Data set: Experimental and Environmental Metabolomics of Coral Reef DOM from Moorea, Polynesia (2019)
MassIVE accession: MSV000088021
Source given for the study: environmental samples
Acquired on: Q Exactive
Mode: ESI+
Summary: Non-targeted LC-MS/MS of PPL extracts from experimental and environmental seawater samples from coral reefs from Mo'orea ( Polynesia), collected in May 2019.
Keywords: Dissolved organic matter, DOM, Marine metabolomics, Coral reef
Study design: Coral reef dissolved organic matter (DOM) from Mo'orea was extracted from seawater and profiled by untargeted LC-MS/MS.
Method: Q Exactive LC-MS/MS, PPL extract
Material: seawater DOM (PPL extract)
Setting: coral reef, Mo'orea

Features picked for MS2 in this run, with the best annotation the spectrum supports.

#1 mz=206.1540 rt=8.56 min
100.076   301 [C5H10NO+]; 105.070   31; 119.049   108 [C8H7O+ loss of C5H13N]; 123.080   16; 133.065   786 [C9H9O+ loss of C4H11N]; 206.154   1000 [C13H20NO+ (precursor)]
ID: Likely formula C13H19NO ([M+H]+, ion C13H20NO+). Likely class: Benzene and substituted derivatives.

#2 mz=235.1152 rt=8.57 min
81.070   21; 85.065   27 [C5H9O+]; 93.070   27 [C7H9+]; 95.085   28 [C7H11+]; 105.070   34 [C8H9+]; 107.086   33 [C8H11+]; 109.065   24 [C7H9O+]; 119.086   46 [C9H11+]; 121.101   25 [C9H13+]; 123.080   24 [C8H11O+]; 133.101   44 [C10H13+]; 143.085   24 [C11H11+ loss of C3H8OS]; 147.026   51 [C9H7S+ loss of C5H12O]; 147.080   45 [C10H11O+ loss of C4H8S]; 147.117   34 [C11H15+ loss of C3H4OS]; 157.101   32 [C12H13+ loss of C2H6OS]; 159.117   40 [C12H15+ loss of C2H4OS]; 161.042   399 [C10H9S+ loss of C4H10O]; 161.096   42 [C11H13O+ loss of C3H6S]; 161.133   21; 175.058   554 [C11H11S+ loss of C3H8O]; 175.112   55 [C12H15O+ loss of C2H4S]; 175.148   33 [C13H19+ loss of COS]; 177.127   22 [C12H17O+ loss of C2H2S]; 184.125   33; 189.073   104 [C12H13S+ loss of C2H6O]; 189.128   33 [C13H17O+ loss of CH2S]; 197.081   26; 199.148   35; 202.081   40; 203.106   22; 217.104   106 [C14H17S+ loss of H2O]; 217.123   31; 217.158   57; 218.112   23; 235.115   1000 [C14H19OS+ (precursor)]
ID: Ion formula C14H19OS+; adduct and structure open.

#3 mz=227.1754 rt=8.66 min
77.006   38; 79.054   23; 81.070   97 [C6H9+]; 83.086   54 [C6H11+]; 91.021   12; 93.070   44 [C7H9+]; 95.086   146 [C7H11+]; 97.065   12; 97.101   12; 100.112   1000 [C6H14N+]; 105.070   13; 107.086   74 [C8H11+]; 109.101   65 [C8H13+]; 111.044   20; 117.139   13; 119.086   14; 121.101   99 [C9H13+]; 123.080   11; 123.117   22; 125.096   12; 133.101   17; 135.080   26; 135.117   61 [C10H15+ loss of C2H8N2O2]; 137.133   20; 139.087   14; 149.096   14; 149.133   25; 151.112   14; 151.148   25; 153.091   15; 163.148   15; 175.148   17; 177.164   159; 191.143   13; 209.166   278 [C12H21N2O+ loss of H2O]; 227.176   435 [C12H23N2O2+ (precursor)]
ID: Ion formula C12H23N2O2+; adduct and structure open.

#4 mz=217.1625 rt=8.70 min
77.006   205 [C2H5OS+]; 81.070   23 [C6H9+]; 83.086   138 [C6H11+]; 85.101   82 [C6H13+]; 87.026   24 [C4H7S+]; 91.021   316 [C3H7OS+]; 95.086   39 [C7H11+]; 97.101   209 [C7H13+]; 105.037   93 [C4H9OS+]; 105.070   21; 107.086   14 [C8H11+]; 109.101   29 [C8H13+]; 111.117   119 [C8H15+]; 119.053   42 [C5H11OS+ loss of C7H14]; 119.086   21; 129.071   17; 131.086   24; 133.068   27 [C6H13OS+ loss of C6H12]; 133.101   16; 143.086   30; 145.101   14; 147.083   25 [C7H15OS+ loss of C5H10]; 157.101   93; 159.117   32; 161.097   24; 171.117   52; 173.097   16; 173.132   16; 175.076   17; 175.112   79; 185.132   20; 189.091   15; 189.128   27; 199.112   195; 199.149   23; 217.162   1000 [C12H25OS+ (precursor)]
ID: Likely formula C12H24OS ([M+H]+, ion C12H25OS+).

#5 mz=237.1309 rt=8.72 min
81.070   55 [C6H9+]; 93.070   53 [C7H9+]; 95.086   61 [C7H11+]; 101.060   96; 102.063   68; 105.070   56 [C8H9+]; 107.086   69 [C8H11+]; 109.065   62 [C7H9O+]; 109.101   95 [C8H13+]; 111.044   94; 119.086   86 [C9H11+]; 121.101   88 [C9H13+]; 123.080   58 [C8H11O+]; 131.086   44 [C10H11+]; 133.101   53 [C10H13+]; 141.091   56; 145.101   69 [C11H13+ loss of C3H8OS]; 159.117   89 [C12H15+ loss of C2H6OS]; 163.058   101 [C10H11S+ loss of C4H10O]; 163.112   52 [C11H15O+ loss of C3H6S]; 176.065   47 [C11H12S+•]; 177.074   238 [C11H13S+ loss of C3H8O]; 177.127   110 [C12H17O+ loss of C2H4S]; 179.107   49; 186.140   89 [C14H18+•]; 187.148   52 [C14H19+ loss of H2OS]; 190.081   124 [C12H14S+•]; 191.089   347 [C12H15S+ loss of C2H6O]; 191.143   51 [C13H19O+ loss of CH2S]; 204.097   55 [C13H16S+•]; 205.122   76; 207.138   118; 219.138   88; 219.174   52; 220.128   47 [C14H20S+•]; 237.130   1000 [C14H21OS+ (precursor)]
ID: Ion formula C14H21OS+; adduct and structure open.

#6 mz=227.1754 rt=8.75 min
77.006   29; 79.054   25; 81.070   76 [C6H9+]; 83.086   60 [C6H11+]; 85.065   16; 91.054   11; 93.070   47 [C7H9+]; 95.086   129 [C7H11+]; 97.101   17; 100.112   1000 [C6H14N+]; 105.070   13; 107.086   113 [C8H11+]; 109.101   49 [C8H13+]; 117.139   15; 119.086   12; 121.101   84 [C9H13+]; 123.117   19; 133.101   12; 135.080   60 [C9H11O+ loss of C3H12N2O]; 135.117   54 [C10H15+ loss of C2H8N2O2]; 137.133   11; 139.087   13; 149.096   12; 149.133   21; 151.148   21; 153.091   12; 163.075   33; 163.112   14; 163.148   17; 167.107   22; 175.148   14; 177.164   133; 191.143   13; 195.102   15; 209.165   291 [C12H21N2O+ loss of H2O]; 227.175   447 [C12H23N2O2+ (precursor)]
ID: Ion formula C12H23N2O2+; adduct and structure open.

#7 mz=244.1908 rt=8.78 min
79.054   77 [C6H7+]; 81.070   490 [C6H9+]; 83.086   598 [C6H11+]; 85.065   160 [C5H9O+]; 85.101   42 [C6H13+]; 86.060   31; 93.070   176 [C7H9+]; 95.086   299 [C7H11+]; 97.065   109 [C6H9O+]; 97.101   559 [C7H13+]; 99.081   59 [C6H11O+]; 100.076   45 [C5H10NO+]; 107.086   307 [C8H11+]; 109.101   90 [C8H13+]; 111.080   149 [C7H11O+]; 111.117   91 [C8H15+]; 114.091   37; 121.101   365 [C9H13+]; 123.117   73 [C9H15+]; 125.096   94 [C8H13O+]; 135.117   85 [C10H15+]; 139.112   41 [C9H15O+]; 149.133   38; 163.148   1000 [C12H19+ loss of CH7NO3]; 180.175   32; 181.159   834 [C12H21O+ loss of CH5NO2]; 188.106   47; 191.143   81 [C13H19O+ loss of 2 H2O + NH3]; 198.185   94 [C12H24NO+ loss of CH2O2]; 202.132   34; 209.154   293 [C13H21O2+ loss of H2O + NH3]; 212.164   46 [C12H22NO2+ loss of CH4O]; 226.180   96 [C13H24NO2+ loss of H2O]; 226.216   49; 227.165   201 [C13H23O3+ loss of NH3]; 244.189   70 [C13H26NO3+ (precursor)]
ID: Ion formula C13H26NO3+; adduct and structure open.

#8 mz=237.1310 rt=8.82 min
81.070   31 [C6H9+]; 93.070   31 [C7H9+]; 95.086   30 [C7H11+]; 105.070   29 [C8H9+]; 107.086   39 [C8H11+]; 109.065   45 [C7H9O+]; 109.101   44 [C8H13+]; 111.044   34; 111.080   31 [C7H11O+]; 119.086   39 [C9H11+]; 121.101   42 [C9H13+]; 123.080   24 [C8H11O+]; 127.112   31 [C8H15O+]; 133.101   43 [C10H13+]; 135.080   25 [C9H11O+]; 145.101   41 [C11H13+ loss of C3H8OS]; 149.042   113 [C9H9S+ loss of C5H12O]; 151.112   41 [C10H15O+ loss of C4H6S]; 159.117   46 [C12H15+ loss of C2H6OS]; 162.050   33; 163.058   174 [C10H11S+ loss of C4H10O]; 173.133   23 [C13H17+ loss of CH4OS]; 175.058   28 [C11H11S+ loss of C3H10O]; 177.073   353 [C11H13S+ loss of C3H8O]; 177.127   65 [C12H17O+ loss of C2H4S]; 186.140   62 [C14H18+•]; 190.081   73 [C12H14S+•]; 191.089   232 [C12H15S+ loss of C2H6O]; 191.143   24 [C13H19O+ loss of CH2S]; 204.097   23; 205.122   46; 219.120   28 [C14H19S+ loss of H2O]; 219.138   43; 219.174   31; 220.128   43 [C14H20S+•]; 237.130   1000 [C14H21OS+ (precursor)]
ID: Ion formula C14H21OS+; adduct and structure open.

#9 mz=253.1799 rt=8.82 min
81.070   272 [C6H9+]; 83.086   184 [C6H11+]; 93.070   241 [C7H9+]; 95.086   487 [C7H11+]; 97.065   177 [C6H9O+]; 105.070   238 [C8H9+]; 107.086   376 [C8H11+]; 109.065   215 [C7H9O+]; 109.101   247 [C8H13+]; 111.080   172 [C7H11O+]; 119.086   399 [C9H11+]; 121.101   506 [C9H13+]; 123.080   248 [C8H11O+]; 127.075   186 [C7H11O2+]; 133.065   145 [C9H9O+]; 133.101   486 [C10H13+]; 135.117   212 [C10H15+]; 137.096   190 [C9H13O+]; 147.117   248 [C11H15+]; 149.133   161 [C11H17+]; 159.117   309 [C12H15+ loss of C3H10O3]; 161.096   155; 161.133   161 [C12H17+ loss of C3H8O3]; 173.133   187 [C13H17+ loss of C2H8O3]; 175.112   172 [C12H15O+ loss of C3H10O2]; 175.148   622 [C13H19+ loss of C2H6O3]; 177.128   159 [C12H17O+ loss of C3H8O2]; 179.107   248 [C11H15O2+ loss of C4H10O]; 189.164   162 [C14H21+ loss of CH2O2 + H2O]; 193.159   212 [C13H21O+ loss of C2H4O2]; 199.148   210 [C15H19+ loss of 3 H2O]; 203.143   183 [C14H19O+ loss of CH6O2]; 217.159   831 [C15H21O+ loss of 2 H2O]; 221.154   216 [C14H21O2+ loss of CH4O]; 235.169   1000 [C15H23O2+ loss of H2O]; 253.181   252 [C15H25O3+ (precursor)]
ID: Likely formula C15H24O3 ([M+H]+, ion C15H25O3+).

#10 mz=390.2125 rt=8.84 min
81.070   13; 83.049   46 [C5H7O+]; 93.070   10; 95.086   13; 99.044   12; 101.060   66 [C5H9O2+]; 107.086   12; 109.065   11; 109.101   12; 111.044   180 [C6H7O2+]; 113.060   10; 119.086   11; 127.075   18; 129.055   123 [C6H9O3+]; 133.101   12; 147.065   44 [C6H11O4+]; 155.070   387 [C8H11O3+]; 173.081   1000 [C8H13O4+]; 183.102   45 [C10H15O3+]; 201.112   19; 227.128   66 [C12H19O4+]; 245.138   60 [C12H21O5+]; 355.191   15; 373.186   859 [C18H29O8+ loss of NH3]
ID: Likely formula C18H28O8 ([M+NH4]+, ion C18H32NO8+). Likely class: Carboxylic acids and derivatives.
Candidates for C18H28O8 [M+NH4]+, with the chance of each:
  O=C1CCCCC(=O)OCCOC(=O)CCCCC(=O)OCCCCO1 (in silico) (0.11)
  not listed (0.89)

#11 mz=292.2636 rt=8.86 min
81.070   13; 83.086   12; 93.070   15; 95.049   24; 95.086   16; 97.065   12; 101.060   14; 107.086   16; 109.101   18; 111.044   12; 119.086   11; 121.065   32; 121.101   19; 123.080   14; 129.055   14; 133.101   13; 135.080   50 [C9H11O+]; 135.117   20; 149.096   64 [C10H13O+]; 149.133   11; 161.133   14; 163.112   381 [C11H15O+]; 165.115   17; 176.119   15; 177.127   448 [C12H17O+]; 189.127   18; 191.143   88 [C13H19O+]; 205.159   22; 207.138   16; 215.107   13; 219.174   40; 247.206   1000 [C17H27O+ loss of C2H7N]; 257.153   15; 275.129   14; 275.166   19; 292.264   607 [C19H34NO+ (precursor)]
ID: Ion formula C19H34NO+; adduct and structure open. Likely class: Benzene and substituted derivatives.

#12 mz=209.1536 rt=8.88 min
81.070   198 [C6H9+]; 83.049   134 [C5H7O+]; 85.065   197 [C5H9O+]; 91.054   80 [C7H7+]; 93.070   304 [C7H9+]; 95.049   88 [C6H7O+]; 95.086   278 [C7H11+]; 97.065   106 [C6H9O+]; 99.044   394 [C5H7O2+]; 105.070   163 [C8H9+]; 107.086   377 [C8H11+]; 109.065   157 [C7H9O+]; 109.101   248 [C8H13+]; 111.081   161 [C7H11O+ loss of C6H10O]; 119.086   126 [C9H11+ loss of C4H10O2]; 121.101   252 [C9H13+ loss of C4H8O2]; 123.080   119 [C8H11O+ loss of C5H10O]; 123.117   83 [C9H15+ loss of C4H6O2]; 131.086   196 [C10H11+ loss of C3H10O2]; 133.101   602 [C10H13+ loss of C3H8O2]; 135.081   156 [C9H11O+ loss of C4H10O]; 135.117   145 [C10H15+ loss of C3H6O2]; 139.076   94 [C8H11O2+ loss of C5H10]; 145.101   98 [C11H13+ loss of C2H8O2]; 147.117   81 [C11H15+ loss of C2H6O2]; 149.060   186; 149.096   183 [C10H13O+ loss of C3H8O]; 149.132   244 [C11H17+ loss of C2H4O2]; 151.112   619 [C10H15O+ loss of C3H6O]; 153.091   447 [C9H13O2+ loss of C4H8]; 163.112   140 [C11H15O+ loss of C2H6O]; 163.148   121 [C12H19+ loss of CH2O2]; 173.133   324 [C13H17+ loss of 2 H2O]; 191.107   92; 191.143   411 [C13H19O+ loss of H2O]; 209.153   1000 [C13H21O2+ (precursor)]
ID: Ion formula C13H21O2+; adduct and structure open.

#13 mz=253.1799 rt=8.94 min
81.070   322 [C6H9+]; 83.086   210 [C6H11+]; 85.065   697 [C5H9O+]; 93.070   435 [C7H9+]; 95.049   497 [C6H7O+]; 95.086   431 [C7H11+]; 105.070   351 [C8H9+]; 107.086   589 [C8H11+]; 109.065   290 [C7H9O+]; 109.101   426 [C8H13+]; 111.080   223 [C7H11O+]; 113.060   335 [C6H9O2+]; 119.086   577 [C9H11+]; 121.101   618 [C9H13+]; 123.080   238 [C8H11O+]; 125.096   334 [C8H13O+]; 127.075   532 [C7H11O2+]; 133.101   632 [C10H13+]; 135.117   270 [C10H15+]; 137.096   346 [C9H13O+]; 147.117   345 [C11H15+]; 149.133   218 [C11H17+]; 159.117   555 [C12H15+ loss of C3H10O3]; 161.096   244; 161.133   303 [C12H17+ loss of C3H8O3]; 175.148   631 [C13H19+ loss of C2H6O3]; 177.128   544 [C12H17O+ loss of C3H8O2]; 179.107   209 [C11H15O2+ loss of C4H10O]; 179.143   217 [C12H19O+ loss of C3H6O2]; 189.164   239 [C14H21+ loss of CH2O2 + H2O]; 193.159   295 [C13H21O+ loss of C2H4O2]; 199.148   280 [C15H19+ loss of 3 H2O]; 203.143   326 [C14H19O+ loss of CH6O2]; 217.159   1000 [C15H21O+ loss of 2 H2O]; 221.154   398 [C14H21O2+ loss of CH4O]; 235.169   834 [C15H23O2+ loss of H2O]
ID: Likely formula C15H24O3 ([M+H]+, ion C15H25O3+).
Candidates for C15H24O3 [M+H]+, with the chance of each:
  7-methylidene-10-oxo-4-propan-2-ylundec-5-enoic acid, C=C(C=CC(CCC(=O)O)C(C)C)CCC(C)=O (0.06)
  tricinonoic acid, C=C(C=CC(CCC(C)=O)C(C)C)CCC(=O)O (0.04)
  COC(=O)C=C(C)CCC=C(C)CCC1OC1C (0.04)
  not listed (0.86)

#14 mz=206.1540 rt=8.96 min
100.076   116 [C5H10NO+]; 105.070   21; 119.049   109 [C8H7O+ loss of C5H13N]; 123.080   34; 133.065   951 [C9H9O+ loss of C4H11N]; 206.154   1000 [C13H20NO+ (precursor)]
ID: Likely formula C13H19NO ([M+H]+, ion C13H20NO+). Likely class: Benzene and substituted derivatives.

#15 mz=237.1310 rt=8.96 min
81.070   35 [C6H9+]; 85.065   21 [C5H9O+]; 93.070   33 [C7H9+]; 95.086   34 [C7H11+]; 105.070   31 [C8H9+]; 107.086   48 [C8H11+]; 109.065   35 [C7H9O+]; 109.101   30 [C8H13+]; 119.086   32 [C9H11+]; 121.101   41 [C9H13+]; 123.080   25 [C8H11O+]; 127.112   49 [C8H15O+]; 131.086   23 [C10H11+]; 133.101   47 [C10H13+]; 145.101   51 [C11H13+ loss of C3H8OS]; 149.042   110 [C9H9S+ loss of C5H12O]; 151.112   67 [C10H15O+ loss of C4H6S]; 159.117   43 [C12H15+ loss of C2H6OS]; 161.133   21 [C12H17+ loss of C2H4OS]; 162.050   45 [C10H10S+•]; 163.058   212 [C10H11S+ loss of C4H10O]; 173.133   23 [C13H17+ loss of CH4OS]; 176.065   25; 177.073   424 [C11H13S+ loss of C3H8O]; 177.127   41 [C12H17O+ loss of C2H4S]; 186.140   50 [C14H18+•]; 187.148   21 [C14H19+ loss of H2OS]; 190.081   37; 191.089   127 [C12H15S+ loss of C2H6O]; 191.143   22 [C13H19O+ loss of CH2S]; 205.122   23; 219.119   30 [C14H19S+ loss of H2O]; 219.138   39; 219.174   23; 220.128   58 [C14H20S+•]; 237.130   1000 [C14H21OS+ (precursor)]
ID: Ion formula C14H21OS+; adduct and structure open.

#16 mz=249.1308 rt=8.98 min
83.086   58 [C6H11+]; 93.070   20 [C7H9+]; 95.086   18 [C7H11+]; 105.070   22 [C8H9+]; 107.086   23 [C8H11+]; 119.086   34 [C9H11+]; 121.101   19 [C9H13+]; 122.073   57 [C8H10O+•]; 133.101   26 [C10H13+]; 145.101   24 [C11H13+]; 147.117   19 [C11H15+]; 149.042   25 [C9H9S+]; 151.058   31 [C9H11S+ loss of C6H10O]; 153.037   43 [C8H9OS+ loss of C7H12]; 157.101   21 [C12H13+ loss of C3H8OS]; 161.042   99 [C10H9S+ loss of C5H12O]; 163.058   217 [C10H11S+ loss of C5H10O]; 171.117   19 [C13H15+ loss of C2H6OS]; 173.133   19 [C13H17+ loss of C2H4OS]; 175.058   313 [C11H11S+ loss of C4H10O]; 175.112   18 [C12H15O+ loss of C3H6S]; 189.073   144 [C12H13S+ loss of C3H8O]; 189.128   31 [C13H17O+ loss of C2H4S]; 189.164   19 [C14H21+ loss of COS]; 198.140   44 [C15H18+•]; 199.148   19 [C15H19+ loss of H2OS]; 203.089   48 [C13H15S+ loss of C2H6O]; 203.143   20 [C14H19O+ loss of CH2S]; 216.096   22; 217.086   53; 231.101   111; 231.121   49 [C15H19S+ loss of H2O]; 231.139   22; 231.174   23; 232.128   28; 249.131   1000 [C15H21OS+ (precursor)]
ID: Ion formula C15H21OS+; adduct and structure open.

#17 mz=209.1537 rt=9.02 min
79.054   90 [C6H7+]; 81.070   328 [C6H9+]; 85.065   210 [C5H9O+]; 91.054   80 [C7H7+]; 93.070   180 [C7H9+]; 95.049   41 [C6H7O+]; 95.086   789 [C7H11+]; 97.065   242 [C6H9O+]; 99.080   74 [C6H11O+]; 105.070   348 [C8H9+]; 107.086   1000 [C8H11+]; 109.065   97 [C7H9O+]; 109.101   107 [C8H13+]; 111.080   70 [C7H11O+ loss of C6H10O]; 119.085   83 [C9H11+ loss of C4H10O2]; 121.065   47 [C8H9O+ loss of C5H12O]; 121.101   183 [C9H13+ loss of C4H8O2]; 123.080   81 [C8H11O+ loss of C5H10O]; 123.117   48 [C9H15+ loss of C4H6O2]; 125.096   78 [C8H13O+ loss of C5H8O]; 131.086   295 [C10H11+ loss of C3H10O2]; 133.101   825 [C10H13+ loss of C3H8O2]; 135.080   142 [C9H11O+ loss of C4H10O]; 135.117   86 [C10H15+ loss of C3H6O2]; 139.112   55 [C9H15O+ loss of C4H6O]; 145.101   108 [C11H13+ loss of C2H8O2]; 147.117   132 [C11H15+ loss of C2H6O2]; 149.096   85 [C10H13O+ loss of C3H8O]; 149.133   192 [C11H17+ loss of C2H4O2]; 151.112   346 [C10H15O+ loss of C3H6O]; 153.091   66 [C9H13O2+ loss of C4H8]; 163.112   40; 163.148   168 [C12H19+ loss of CH2O2]; 173.133   505 [C13H17+ loss of 2 H2O]; 191.143   293 [C13H19O+ loss of H2O]; 209.153   303 [C13H21O2+ (precursor)]
ID: Ion formula C13H21O2+; adduct and structure open.

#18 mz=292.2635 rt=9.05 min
81.070   14; 83.086   25; 93.070   12; 95.049   15; 95.086   23; 97.065   12; 107.086   14; 109.101   16; 121.065   23; 121.101   13; 135.080   57 [C9H11O+]; 135.117   18; 137.096   12; 149.096   71 [C10H13O+]; 162.104   12; 163.112   445 [C11H15O+]; 177.127   70 [C12H17O+]; 191.143   86 [C13H19O+]; 205.159   14; 247.206   1000 [C17H27O+ loss of C2H7N]; 251.145   12; 275.166   12; 292.265   591 [C19H34NO+ (precursor)]
ID: Ion formula C19H34NO+; adduct and structure open. Likely class: Benzene and substituted derivatives.
